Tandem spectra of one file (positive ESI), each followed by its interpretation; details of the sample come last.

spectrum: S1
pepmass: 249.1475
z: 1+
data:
- [87.0441, 762, "C4H7O2+"]
- [101.0599, 1566, "C5H9O2+"]
- [101.0961, 862, "C6H13O+"]
- [107.0856, 1089, "C8H11+"]
- [109.0287, 825, "C6H5O2+"]
- [115.0754, 605, "C6H11O2+"]
- [119.0858, 966, "C9H11+"]
- [133.1009, 692, "C10H13+"]
- [152.0168, 830]
- [159.1169, 612, "C12H15+ (loss of C3H6O3)"]
- [159.1382, 938]
- [189.0900, 812, "C12H13O2+ (loss of C3H8O)"]
- [189.1278, 870, "C13H17O+ (loss of C2H4O2)"]
- [203.1429, 764, "C14H19O+ (loss of CH2O2)"]
- [226.9549, 646]
- [231.1015, 662]
- [231.1378, 1404, "C15H19O2+ (loss of H2O)"]
- [249.1470, 10000, "C15H21O3+ (precursor)"]
ID: The ion is C15H21O3+. Elutes at 7.3 min.

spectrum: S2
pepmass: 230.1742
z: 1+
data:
- [81.0701, 743, "C6H9+"]
- [93.0701, 835, "C7H9+"]
- [95.0857, 870, "C7H11+"]
- [97.0650, 861, "C6H9O+"]
- [107.0856, 1169, "C8H11+"]
- [109.1013, 492, "C8H13+"]
- [121.1014, 741, "C9H13+"]
- [135.1169, 3376, "C10H15+ (loss of C2H9NO3)"]
- [145.1016, 555, "C11H13+ (loss of CH11NO3)"]
- [152.1436, 1576, "C10H18N+ (loss of C2H6O3)"]
- [153.1276, 2124, "C10H17O+ (loss of C2H7NO2)"]
- [163.1122, 794, "C11H15O+ (loss of CH9NO2)"]
- [170.1540, 703, "C10H20NO+ (loss of C2H4O2)"]
- [180.1392, 443, "C11H18NO+ (loss of CH6O2)"]
- [185.1326, 675]
- [198.1490, 10000, "C11H20NO2+ (loss of CH4O)"]
- [199.1521, 1658]
- [213.1290, 512]
ID: Ion C12H24NO3+, likely [M+H]+ of C12H23NO3; structure open. Elutes at 7.5 min.

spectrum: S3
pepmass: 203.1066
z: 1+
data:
- [91.0215, 171]
- [91.0545, 181]
- [105.0699, 177]
- [139.9821, 539]
- [143.0857, 202, "C11H11+ (loss of C2H4O2)"]
- [157.0232, 306]
- [157.1013, 249, "C12H13+ (loss of CH2O2)"]
- [159.1168, 193, "C12H15+ (loss of CO2)"]
- [161.0964, 839, "C11H13O+ (loss of C2H2O)"]
- [163.0759, 300, "C10H11O2+ (loss of C3H4)"]
- [175.1120, 190, "C12H15O+ (loss of CO)"]
- [185.0179, 261]
- [185.0963, 4543, "C13H13O+ (loss of H2O)"]
- [186.0998, 739]
- [203.1067, 10000, "C13H15O2+ (precursor)"]
ID: The ion is C13H15O2+. Elutes at 7.6 min.

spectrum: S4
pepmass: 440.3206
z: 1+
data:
- [81.0701, 1257, "C6H9+"]
- [95.0490, 588, "C6H7O+"]
- [97.0650, 2317, "C6H9O+"]
- [107.0857, 661, "C8H11+"]
- [109.1019, 536, "C8H13+"]
- [115.0756, 10000, "C6H11O2+"]
- [117.0911, 6626, "C6H13O2+"]
- [119.0857, 676, "C9H11+"]
- [123.0805, 1097, "C8H11O+"]
- [135.0806, 617, "C9H11O+"]
- [157.1011, 601, "C12H13+"]
- [173.1175, 590, "C9H17O3+"]
- [175.1337, 2217, "C9H19O3+"]
- [233.1747, 584, "C12H25O4+"]
- [341.1747, 590]
- [387.1795, 578]
- [405.1898, 1323]
- [408.2317, 1575]
ID: Ion C21H46NO8+, likely [M+NH4]+ of C21H42O8; structure open. Elutes at 7.2 min.

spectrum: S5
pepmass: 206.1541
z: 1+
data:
- [102.0915, 851, "C5H12NO+"]
- [105.0701, 10000, "C8H9+"]
- [106.0734, 925]
- [116.0530, 874]
- [119.0854, 1066, "C9H11+ (loss of C4H9NO)"]
- [121.1012, 960, "C9H13+ (loss of C4H7NO)"]
- [122.0966, 5645, "C8H12N+ (loss of C5H8O)"]
- [133.1014, 799, "C10H13+ (loss of C3H7NO)"]
- [147.0807, 1113, "C10H11O+ (loss of C3H9N)"]
- [147.1171, 1525, "C11H15+ (loss of C2H5NO)"]
- [149.0962, 872, "C10H13O+ (loss of C3H7N)"]
- [161.1328, 1174, "C12H17+ (loss of CH3NO)"]
- [165.1138, 1984, "C10H15NO+•"]
- [165.1276, 1100, "C11H17O+ (loss of C2H3N)"]
- [189.0903, 751]
- [189.1275, 1074, "C13H17O+ (loss of NH3)"]
- [189.1640, 1067]
- [206.1543, 3022, "C13H20NO+ (precursor)"]
ID: Ion C13H20NO+, likely [M+H]+ of C13H19NO; structure open. Elutes at 7.8 min.

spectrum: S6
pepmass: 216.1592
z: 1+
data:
- [79.0545, 484, "C6H7+"]
- [86.0966, 8311, "C5H12N+"]
- [87.0997, 524]
- [128.1070, 7383, "C7H14NO+ (loss of C4H8O2)"]
- [129.1105, 606]
- [139.0753, 613, "C8H11O2+ (loss of C3H11NO)"]
- [157.1013, 385]
- [170.1177, 10000, "C9H16NO2+ (loss of C2H6O)"]
- [171.1209, 1243]
- [174.1490, 1097, "C9H20NO2+ (loss of C2H2O)"]
ID: [M+H]+ of C11H21NO3: Ethyl 3-(N-butylacetamido)propionate, CCCCN(CCC(=O)OCC)C(C)=O. Elutes at 6.9 min.
Structure candidates for C11H21NO3 [M+H]+, most likely first: Ethyl 3-(N-butylacetamido)propionate, CCCCN(CCC(=O)OCC)C(C)=O, p=0.95; something else, p=0.05

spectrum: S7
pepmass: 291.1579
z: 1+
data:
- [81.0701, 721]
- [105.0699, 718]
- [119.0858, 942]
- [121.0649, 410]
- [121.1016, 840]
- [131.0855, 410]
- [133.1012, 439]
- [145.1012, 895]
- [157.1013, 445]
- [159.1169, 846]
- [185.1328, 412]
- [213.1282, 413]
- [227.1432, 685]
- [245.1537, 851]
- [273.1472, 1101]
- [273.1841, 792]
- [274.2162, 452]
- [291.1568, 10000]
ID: No annotation. Elutes at 6.9 min.

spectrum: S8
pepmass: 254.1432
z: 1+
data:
- [91.0325, 360, "C2H7N2S+"]
- [198.0808, 10000, "C7H12N5S+ (loss of C4H8)"]
- [199.0839, 1153]
- [254.1437, 5435, "C11H20N5S+ (precursor)"]
ID: [M+H]+, C11H19N5S, CSc1nc(NC2CC2)nc(NC(C)(C)C)n1, Irgarol [level 2]. Elutes at 7.6 min.

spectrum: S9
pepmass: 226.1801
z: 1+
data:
- [81.0702, 1523, "C6H9+"]
- [83.0858, 1224, "C6H11+"]
- [93.0702, 846, "C7H9+"]
- [95.0856, 1384, "C7H11+"]
- [97.1013, 789, "C7H13+"]
- [100.0758, 1006, "C5H10NO+"]
- [100.1122, 2146, "C6H14N+"]
- [107.0856, 1514, "C8H11+"]
- [109.1013, 712, "C8H13+"]
- [121.1012, 1097, "C9H13+"]
- [162.0079, 646]
- [163.1485, 1292, "C12H19+ (loss of CH5NO2)"]
- [180.1749, 3694, "C12H22N+ (loss of CH2O2)"]
- [181.1779, 618]
- [208.1700, 3945, "C13H22NO+ (loss of H2O)"]
- [209.1497, 701]
- [209.1730, 631]
- [226.1802, 10000, "C13H24NO2+ (precursor)"]
ID: The ion is C13H24NO2+. Elutes at 7.5 min.

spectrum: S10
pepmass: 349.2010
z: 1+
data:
- [81.0703, 1820, "C6H9+"]
- [95.0491, 1971, "C6H7O+"]
- [95.0856, 2133, "C7H11+"]
- [107.0858, 2080, "C8H11+"]
- [109.1014, 2257, "C8H13+"]
- [121.0648, 1871, "C8H9O+"]
- [133.1014, 2354, "C10H13+"]
- [135.0808, 1821, "C9H11O+"]
- [159.1171, 2014, "C12H15+"]
- [229.1221, 1726, "C15H17O2+"]
- [285.1484, 1775, "C18H21O3+ (loss of C2H8O2)"]
- [303.1577, 2103, "C18H23O4+ (loss of C2H6O)"]
- [313.1785, 1854, "C20H25O3+ (loss of 2 H2O)"]
- [315.1597, 1885, "C19H23O4+ (loss of CH6O)"]
- [331.1526, 2021]
- [331.1902, 3132, "C20H27O4+ (loss of H2O)"]
- [333.1708, 2073, "C19H25O5+ (loss of CH4)"]
- [349.2001, 10000, "C20H29O5+ (precursor)"]
ID: The ion is C20H29O5+. Elutes at 7.5 min.

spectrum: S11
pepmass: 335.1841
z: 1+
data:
- [93.0702, 1554, "C7H9+"]
- [95.0857, 1500, "C7H11+"]
- [107.0861, 1344, "C8H11+"]
- [109.1019, 929, "C8H13+"]
- [119.0857, 1656, "C9H11+"]
- [123.0807, 1638, "C8H11O+"]
- [133.1015, 1317, "C10H13+"]
- [135.1172, 1215, "C10H15+"]
- [157.1011, 806, "C12H13+"]
- [159.1175, 795, "C12H15+"]
- [161.0955, 1210, "C11H13O+"]
- [171.1170, 1398, "C13H15+"]
- [245.1531, 1385, "C16H21O2+ (loss of C3H6O3)"]
- [271.1699, 1870, "C18H23O2+ (loss of CH2O2 + H2O)"]
- [273.1489, 1317, "C17H21O3+ (loss of C2H6O2)"]
- [289.1791, 1254, "C18H25O3+ (loss of CH2O2)"]
- [317.1755, 1842, "C19H25O4+ (loss of H2O)"]
- [335.1835, 10000, "C19H27O5+ (precursor)"]
ID: Ion formula probably C19H27O5+. Elutes at 7.7 min.

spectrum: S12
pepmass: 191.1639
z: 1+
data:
- [85.1014, 9590, "C6H13+"]
- [86.1046, 695]
- [89.0598, 10000, "C4H9O2+"]
- [100.0758, 756]
- [105.0700, 1206]
- [105.9632, 829]
- [107.0703, 3765, "C4H11O3+ (loss of C6H12)"]
- [119.0493, 2949]
- [128.0193, 1344]
- [131.0856, 1311]
- [133.0649, 1901]
- [133.1011, 837]
- [135.9970, 772]
- [145.1014, 797]
- [167.9768, 792]
- [172.9554, 644]
- [173.0963, 3860]
- [174.1001, 720]
ID: Ion C10H23O3+, likely [M+H]+ of C10H22O3; structure open. Elutes at 7.4 min.
Structure candidates for C10H22O3 [M+H]+, most likely first: 2-[2-(Hexyloxy)ethoxy]ethanol, CCCCCCOCCOCCO, p=0.28; 2-[2-(3-methylpentoxy)ethoxy]ethanol, CCC(C)CCOCCOCCO, p=0.04; something else, p=0.68

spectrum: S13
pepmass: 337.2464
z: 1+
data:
- [97.0286, 1499, "C5H5O2+"]
- [126.0527, 5068, "C4H9NNaO2+"]
- [151.0756, 1501, "C9H11O2+"]
- [175.1120, 583, "C12H15O+"]
- [189.1275, 588]
- [207.1390, 662]
- [212.2012, 3662, "C13H26NO+"]
- [213.2050, 745]
- [234.1830, 4111, "C13H25NNaO+"]
- [235.1330, 4260]
- [235.1862, 767]
- [236.1366, 972]
- [279.2405, 5508, "C15H32N2NaO+ (loss of C2H2O2)"]
- [280.2441, 1439]
- [303.1587, 552]
- [305.1713, 637]
- [321.1695, 715]
- [337.2462, 10000, "C17H34N2NaO3+ (precursor)"]
ID: The ion is C17H34N2NaO3+. Another ion of the same compound would help confirm this. Elutes at 7.1 min.

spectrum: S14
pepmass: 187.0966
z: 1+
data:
- [83.0494, 3208, "C5H7O+"]
- [83.0858, 2197, "C6H11+"]
- [88.0217, 9980]
- [95.0856, 1157, "C7H11+ (loss of C2H4O4)"]
- [101.0599, 8623, "C5H9O2+ (loss of C4H6O2)"]
- [109.1013, 7144, "C8H13+ (loss of CH2O4)"]
- [110.1049, 685]
- [111.0442, 10000, "C6H7O2+ (loss of C3H8O2)"]
- [112.0476, 621]
- [128.9510, 599]
- [129.0547, 5518, "C6H9O3+ (loss of C3H6O)"]
- [141.0915, 579, "C8H13O2+ (loss of CH2O2)"]
- [142.0687, 559]
- [145.1018, 813]
- [147.0651, 1290, "C6H11O4+ (loss of C3H4)"]
- [159.0808, 972]
- [163.9409, 768]
- [187.0970, 5430, "C9H15O4+ (precursor)"]
ID: The ion is C9H15O4+. Elutes at 7.3 min.
Structure candidates for C9H14O4 [M+H]+, most likely first: 2-methyl-1,4-dioxecane-5,10-dione, CC1COC(=O)CCCCC(=O)O1, p=0.32; 6-oxo-6-prop-2-enoxyhexanoic acid, C=CCOC(=O)CCCCC(=O)O, p=0.06; 2-ethyl-1,3-dioxonane-4,9-dione, CCC1OC(=O)CCCCC(=O)O1, p=0.04; 1,5-dioxacycloundecane-6,11-dione, O=C1CCCCC(=O)OCCCO1, p=0.03; something else, p=0.55

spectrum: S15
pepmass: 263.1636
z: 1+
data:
- [81.0700, 385, "C6H9+"]
- [105.0699, 378, "C8H9+"]
- [107.0857, 587, "C8H11+"]
- [119.0857, 718, "C9H11+"]
- [133.1012, 566, "C10H13+"]
- [135.0804, 410, "C9H11O+"]
- [147.0807, 776, "C10H11O+"]
- [159.1170, 346, "C12H15+"]
- [161.0963, 925, "C11H13O+"]
- [163.0755, 348, "C10H11O2+"]
- [170.1183, 428]
- [185.1326, 424, "C14H17+ (loss of C2H6O3)"]
- [189.0912, 600, "C12H13O2+ (loss of C4H10O)"]
- [203.1432, 938, "C14H19O+ (loss of C2H4O2)"]
- [207.1011, 672, "C12H15O3+ (loss of C4H8)"]
- [245.1535, 881, "C16H21O2+ (loss of H2O)"]
- [247.1354, 356]
- [263.1633, 10000, "C16H23O3+ (precursor)"]
ID: The ion is C16H23O3+. Elutes at 7.6 min.

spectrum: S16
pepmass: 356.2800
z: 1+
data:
- [81.0701, 1273, "C6H9+"]
- [84.0810, 760, "C5H10N+"]
- [90.9767, 656]
- [93.0700, 202, "C7H9+"]
- [95.0858, 433, "C7H11+"]
- [119.0855, 127, "C9H11+"]
- [121.1016, 136, "C9H13+"]
- [123.1169, 2759, "C9H15+"]
- [124.1202, 301]
- [140.1434, 1488, "C9H18N+"]
- [141.1468, 124]
- [217.1440, 312, "C11H21O4+"]
- [220.9348, 530]
- [275.1650, 255]
- [288.9227, 255]
- [321.1685, 268]
- [325.1249, 222]
- [356.2806, 10000, "C20H38NO4+ (precursor)"]
ID: Ion C20H38NO4+, likely [M+H]+ of C20H37NO4; structure open. Elutes at 7.6 min.

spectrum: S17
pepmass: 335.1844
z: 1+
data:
- [95.0856, 1747, "C7H11+"]
- [109.0647, 1459, "C7H9O+"]
- [119.0857, 1628, "C9H11+"]
- [133.1013, 1461, "C10H13+"]
- [157.1011, 1608, "C12H13+"]
- [175.1121, 1445, "C12H15O+"]
- [229.1229, 1683, "C15H17O2+"]
- [243.1386, 1770, "C16H19O2+ (loss of C3H8O3)"]
- [271.1696, 1919, "C18H23O2+ (loss of CH2O2 + H2O)"]
- [273.1487, 1523, "C17H21O3+ (loss of C2H6O2)"]
- [289.1436, 1390, "C17H21O4+ (loss of C2H6O)"]
- [299.1645, 1719, "C19H23O3+ (loss of 2 H2O)"]
- [301.1432, 2269, "C18H21O4+ (loss of CH6O)"]
- [317.1377, 2052]
- [317.1748, 3647, "C19H25O4+ (loss of H2O)"]
- [318.1754, 1761]
- [319.1540, 3240, "C18H23O5+ (loss of CH4)"]
- [335.1837, 10000, "C19H27O5+ (precursor)"]
ID: The ion is C19H27O5+. Elutes at 7.0 min.

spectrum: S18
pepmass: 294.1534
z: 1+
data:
- [105.0183, 404, "C3H5O4+"]
- [129.0182, 606, "C5H5O4+"]
- [133.0496, 1000, "C5H9O4+"]
- [157.0497, 10000, "C7H9O4+"]
- [158.0530, 1035]
- [203.0914, 1832, "C9H15O5+ (loss of C3H9NO2)"]
ID: [M+NH4]+ of Triethyl citrate (C12H20O7); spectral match. CCOC(=O)CC(O)(CC(=O)OCC)C(=O)OCC. Elutes at 6.8 min.

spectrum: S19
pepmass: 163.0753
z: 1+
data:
- [95.0492, 466, "C6H7O+ (loss of C4H4O)"]
- [100.0244, 318]
- [105.0336, 10000, "C7H5O+ (loss of C3H6O)"]
- [106.0369, 1017]
- [116.9663, 359]
- [117.0700, 595, "C9H9+ (loss of CH2O2)"]
- [133.0285, 371]
- [135.0441, 398]
- [139.9821, 767]
- [145.0649, 1624, "C10H9O+ (loss of H2O)"]
- [163.0756, 3750, "C10H11O2+ (precursor)"]
ID: The ion is C10H11O2+. Elutes at 7.1 min.

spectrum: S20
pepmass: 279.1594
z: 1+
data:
- [81.0701, 1948, "C6H9+"]
- [99.0442, 2068, "C5H7O2+"]
- [105.0699, 1750, "C8H9+"]
- [107.0856, 1899, "C8H11+"]
- [109.1015, 1626, "C8H13+"]
- [119.0857, 1757, "C9H11+"]
- [121.1013, 1868, "C9H13+"]
- [145.1015, 2184, "C11H13+"]
- [149.0237, 2029, "C8H5O3+"]
- [179.1065, 2313, "C11H15O2+"]
- [203.1081, 1530, "C13H15O2+ (loss of C3H8O2)"]
- [219.1387, 1569, "C14H19O2+ (loss of C2H4O2)"]
- [233.1538, 2317, "C15H21O2+ (loss of CH2O2)"]
- [245.1175, 1647, "C15H17O3+ (loss of CH6O)"]
- [261.1487, 3411, "C16H21O3+ (loss of H2O)"]
- [262.1517, 1565]
- [263.1281, 1661, "C15H19O4+ (loss of CH4)"]
- [279.1573, 10000, "C16H23O4+ (precursor)"]
ID: Ion C16H23O4+, likely [M+H]+ of C16H22O4; structure open. Elutes at 7.3 min.

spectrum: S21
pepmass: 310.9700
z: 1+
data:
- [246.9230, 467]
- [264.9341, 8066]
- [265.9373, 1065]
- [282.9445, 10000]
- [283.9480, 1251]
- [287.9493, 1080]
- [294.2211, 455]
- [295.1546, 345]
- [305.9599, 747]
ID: Unassigned. Elutes at 7.5 min.

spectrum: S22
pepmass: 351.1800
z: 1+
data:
- [95.0854, 2847, "C7H11+"]
- [101.0600, 4480, "C5H9O2+"]
- [105.0701, 2742, "C8H9+"]
- [107.0857, 4253, "C8H11+"]
- [109.0650, 2952, "C7H9O+"]
- [133.1009, 3147, "C10H13+"]
- [135.0799, 3008, "C9H11O+"]
- [145.1011, 2864, "C11H13+"]
- [213.1277, 2886, "C15H17O+"]
- [245.1545, 3254, "C16H21O2+"]
- [287.1633, 3372, "C18H23O3+ (loss of CH2O2 + H2O)"]
- [289.1429, 2798, "C17H21O4+ (loss of C2H6O2)"]
- [317.1380, 2952, "C18H21O5+ (loss of CH6O)"]
- [317.1742, 4478]
- [333.1700, 4619, "C19H25O5+ (loss of H2O)"]
- [335.1483, 3589, "C18H23O6+ (loss of CH4)"]
- [335.1858, 4429]
- [351.1786, 10000, "C19H27O6+ (precursor)"]
ID: Ion C19H27O6+, likely [M+H]+ of C19H26O6; structure open. Elutes at 7.2 min.

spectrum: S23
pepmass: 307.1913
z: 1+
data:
- [107.0860, 745, "C8H11+"]
- [109.0648, 1250, "C7H9O+"]
- [117.0913, 892, "C6H13O2+"]
- [119.0861, 875, "C9H11+"]
- [123.0805, 1420, "C8H11O+"]
- [141.0548, 750, "C7H9O3+"]
- [151.0756, 10000, "C9H11O2+"]
- [152.0790, 1150]
- [171.1171, 1420, "C13H15+"]
- [189.1275, 3428, "C13H17O+"]
- [207.1382, 4324, "C13H19O2+"]
- [208.1414, 756]
- [231.1384, 2019, "C15H19O2+ (loss of C3H8O2)"]
- [249.1484, 1871, "C15H21O3+ (loss of C3H6O)"]
- [261.1470, 896, "C16H21O3+ (loss of C2H6O)"]
- [271.1696, 792, "C18H23O2+ (loss of 2 H2O)"]
- [289.1796, 1577, "C18H25O3+ (loss of H2O)"]
- [307.1898, 5532, "C18H27O4+ (precursor)"]
ID: The ion is C18H27O4+. Elutes at 7.1 min.

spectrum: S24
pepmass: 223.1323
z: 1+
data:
- [93.0700, 4768, "C7H9+"]
- [95.0856, 2673, "C7H11+"]
- [107.0858, 3486, "C8H11+"]
- [109.0646, 2317, "C7H9O+"]
- [121.0653, 3108, "C8H9O+"]
- [121.1010, 2925, "C9H13+"]
- [135.0802, 2507, "C9H11O+ (loss of C4H8O2)"]
- [149.0965, 2830, "C10H13O+ (loss of C3H6O2)"]
- [159.1168, 3245, "C12H15+ (loss of CH2O2 + H2O)"]
- [163.0752, 2590, "C10H11O2+ (loss of C3H8O)"]
- [163.1118, 3462, "C11H15O+ (loss of C2H4O2)"]
- [165.0548, 4260, "C9H9O3+ (loss of C4H10)"]
- [165.0912, 8403, "C10H13O2+ (loss of C3H6O)"]
- [176.9805, 3235]
- [177.1274, 3757, "C12H17O+ (loss of CH2O2)"]
- [192.1022, 3687]
- [205.1223, 3975, "C13H17O2+ (loss of H2O)"]
- [223.1330, 10000, "C13H19O3+ (precursor)"]
ID: The ion is C13H19O3+. Elutes at 6.9 min.

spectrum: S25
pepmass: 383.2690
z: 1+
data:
- [119.0493, 2700, "C8H7O+"]
- [192.1384, 10000, "C12H18NO+"]
- [193.1417, 1512]
ID: The ion is C24H35N2O2+. Elutes at 7.8 min.

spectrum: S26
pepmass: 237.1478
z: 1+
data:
- [83.0494, 1300, "C5H7O+"]
- [95.0855, 1434, "C7H11+"]
- [105.0701, 1617, "C8H9+"]
- [107.0856, 1804, "C8H11+"]
- [111.0441, 4990]
- [119.0854, 1522, "C9H11+"]
- [121.1015, 2158, "C9H13+"]
- [133.1010, 1439, "C10H13+"]
- [135.0805, 1482, "C9H11O+"]
- [137.0957, 3062, "C9H13O+"]
- [149.0961, 1547, "C10H13O+ (loss of C4H8O2)"]
- [159.1169, 2551, "C12H15+ (loss of C2H6O3)"]
- [177.1273, 1641, "C12H17O+ (loss of C2H4O2)"]
- [178.0856, 2472]
- [179.1068, 5293, "C11H15O2+ (loss of C3H6O)"]
- [191.1061, 1459, "C12H15O2+ (loss of C2H6O)"]
- [219.1382, 2957, "C14H19O2+ (loss of H2O)"]
- [237.1475, 10000, "C14H21O3+ (precursor)"]
ID: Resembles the [M+H-2H2O]+ spectrum of Dihydroartemisinin (CC1CCC2C(C)C(O)OC3OC4(C)CCC1C32OO4, m/z 249.1485); the precursor differs by -C. (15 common, 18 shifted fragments) Ion formula C14H21O3+. The link is tentative. Elutes at 6.9 min.

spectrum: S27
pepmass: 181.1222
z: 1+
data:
- [81.0701, 596, "C6H9+"]
- [93.0701, 766, "C7H9+ (loss of C4H8O2)"]
- [95.0857, 818, "C7H11+ (loss of C4H6O2)"]
- [107.0856, 1378, "C8H11+ (loss of C3H6O2)"]
- [116.9720, 345]
- [121.0650, 300, "C8H9O+ (loss of C3H8O)"]
- [121.1013, 1312, "C9H13+ (loss of C2H4O2)"]
- [123.0806, 583, "C8H11O+ (loss of C3H6O)"]
- [125.0597, 334, "C7H9O2+ (loss of C4H8)"]
- [135.1169, 2433, "C10H15+ (loss of CH2O2)"]
- [136.1204, 294]
- [139.0754, 424, "C8H11O2+ (loss of C3H6)"]
- [140.0685, 685]
- [145.1014, 520, "C11H13+ (loss of 2 H2O)"]
- [156.9816, 444]
- [163.1120, 2003, "C11H15O+ (loss of H2O)"]
- [164.1156, 299]
- [181.1224, 10000, "C11H17O2+ (precursor)"]
ID: The ion is C11H17O2+. Elutes at 7.7 min.

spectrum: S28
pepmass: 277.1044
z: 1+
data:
- [81.0700, 896, "C6H9+"]
- [107.0857, 465, "C8H11+"]
- [109.0650, 714, "C7H9O+"]
- [119.0854, 490, "C9H11+"]
- [127.0752, 507, "C7H11O2+"]
- [157.0497, 1886, "C7H9O4+"]
- [157.1012, 439, "C12H13+"]
- [161.0957, 409, "C11H13O+"]
- [213.9223, 1270]
- [217.0858, 488, "C13H13O3+ (loss of H5NaO2)"]
- [217.1223, 464]
- [231.1376, 395]
- [245.0783, 10000, "C12H14NaO4+ (loss of CH4O)"]
- [246.0818, 2327]
- [259.1321, 595]
- [260.2380, 396]
- [277.1044, 9424, "C13H18NaO5+ (precursor)"]
ID: Ion C13H18NaO5+, likely [M+Na]+ of C13H18O5; structure open. Elutes at 7.0 min.

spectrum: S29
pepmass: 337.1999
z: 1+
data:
- [93.0697, 579, "C7H9+"]
- [97.0286, 3010, "C5H5O2+"]
- [105.0334, 655, "C7H5O+"]
- [119.0851, 528, "C9H11+"]
- [129.0544, 923, "C6H9O3+"]
- [151.0755, 3425, "C9H11O2+"]
- [161.0963, 643, "C11H13O+"]
- [175.1118, 931, "C12H15O+"]
- [189.1271, 1262, "C13H17O+"]
- [207.1386, 1685, "C13H19O2+"]
- [235.1331, 9956, "C14H19O3+"]
- [236.1367, 2037]
- [303.1560, 1091]
- [305.1742, 860, "C18H25O4+ (loss of CH4O)"]
- [315.1161, 545]
- [319.1901, 557, "C19H27O4+ (loss of H2O)"]
- [321.1693, 693, "C18H25O5+ (loss of CH4)"]
- [337.2001, 10000, "C19H29O5+ (precursor)"]
ID: The ion is C19H29O5+. Elutes at 7.5 min.

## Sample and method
Source given for the study: environmental samples
Acquired on: Q Exactive
Preparation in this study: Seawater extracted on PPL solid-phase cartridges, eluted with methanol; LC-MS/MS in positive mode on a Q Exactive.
Material: seawater dissolved organic matter
Method: positive mode
Extract: PPL solid-phase extraction
Title: Marine DOM Hawaii K-Bay Survey
Tags: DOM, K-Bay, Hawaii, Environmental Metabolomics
